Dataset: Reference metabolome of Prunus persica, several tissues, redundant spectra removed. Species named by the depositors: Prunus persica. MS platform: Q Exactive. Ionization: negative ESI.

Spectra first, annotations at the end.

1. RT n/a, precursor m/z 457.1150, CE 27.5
59.0139;3,93.0347;3,121.0296;100 [C7H5O2-],135.0453;2,155.0353;2,161.0245;4,173.0457;9 [C7H9O5-],295.0828;22 [C14H15O7-],335.0780;3
2. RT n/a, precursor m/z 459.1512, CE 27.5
59.0139;13 [C2H3O2-],71.0138;9 [C3H3O2-],89.0244;7 [C3H5O3-],101.0246;5 [C4H5O3-],132.0218;17,134.0375;37 [C8H6O2-•],160.0168;100,175.0402;80 [C10H7O3-],193.0508;31 [C10H9O4-],459.1516;65 [precursor]
3. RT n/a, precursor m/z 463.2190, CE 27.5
59.0139;8 [C2H3O2-],91.0190;24,121.0295;6 [C7H5O2-],135.0090;8,153.0196;7 [C7H5O4-],165.1286;10 [C11H17O-],178.9987;23,183.1392;100 [C11H19O2-],227.1294;9 [C12H19O4-],463.2202;42 [precursor]
4. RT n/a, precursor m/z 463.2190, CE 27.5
59.0139;9 [C2H3O2-],71.0138;5 [C3H3O2-],89.0244;5 [C3H5O3-],91.0189;7,101.0244;6 [C4H5O3-],165.1286;7 [C11H17O-],178.9988;7,183.1391;100 [C11H19O2-],227.1291;7 [C12H19O4-],463.2200;55 [precursor]
5. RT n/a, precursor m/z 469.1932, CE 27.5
59.0139;100 [C2H3O2-],61.9884;4,71.0139;21 [C3H3O2-],73.0294;6 [C3H5O2-],85.0295;12 [C4H5O2-],101.0245;13 [C4H5O3-],113.0248;9 [C5H5O3-],161.0459;14 [C6H9O5-],191.0565;7 [C7H11O6-],409.1712;10 [C17H29O11- (loss of C2H4O2)]
6. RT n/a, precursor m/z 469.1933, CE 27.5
59.0139;100 [C2H3O2-],61.9885;4,71.0140;17 [C3H3O2-],73.0296;8 [C3H5O2-],85.0297;10 [C4H5O2-],101.0246;10 [C4H5O3-],113.0246;8 [C5H5O3-],161.0459;17 [C6H9O5-],191.0565;8 [C7H11O6-],409.1725;8 [C17H29O11- (loss of C2H4O2)]
7. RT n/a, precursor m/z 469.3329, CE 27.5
173.1190;1 [C9H17O3-],266.1955;1,327.1914;1,425.3441;1 [C29H45O2- (loss of CO2)],469.3332;100 [precursor]
8. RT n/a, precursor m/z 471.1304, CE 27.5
93.0346;100 [C6H5O-],121.0296;91 [C7H5O2-],134.0375;30 [C8H6O2-•],137.0246;79 [C7H5O3-],155.0354;16 [C7H7O4-],160.0168;19,173.0457;100 [C7H9O5-],175.0403;17 [C10H7O3-],295.0829;37 [C14H15O7-],349.0937;32 [C17H17O8-]

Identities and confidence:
1 (457.1150): Formula C23H22O10 ([M-H]-), rings plus double bonds: 13. No structure assigned.
2 (459.1512): Ion C20H27O12-, likely [M-H]- of C20H28O12; structure open.
Structure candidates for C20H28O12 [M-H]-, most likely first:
- COc1cc(C=CC(=O)OCC2OC(OCC(O)C(O)CO)C(O)C(O)C2O)ccc1O (in silico): 0.19
- other: 0.81
3 (463.2190): Ion C21H35O11-, likely [M-H]- of C21H36O11; structure open.
4 (463.2190): Ion C21H35O11-, likely [M-H]- of C21H36O11; structure open. Estimated probability 0.96.
5 (469.1932): Ion formula C19H33O13-; adduct and structure open. Estimated probability 0.98.
6 (469.1933): Ion formula C19H33O13-; adduct and structure open. Estimated probability 0.98.
7 (469.3329): Ion formula C30H45O4-; adduct and structure open.
8 (471.1304): Ion C24H23O10-, likely [M-H]- of C24H24O10; structure open. Likely class: Organooxygen compounds. Estimated probability 1.00.
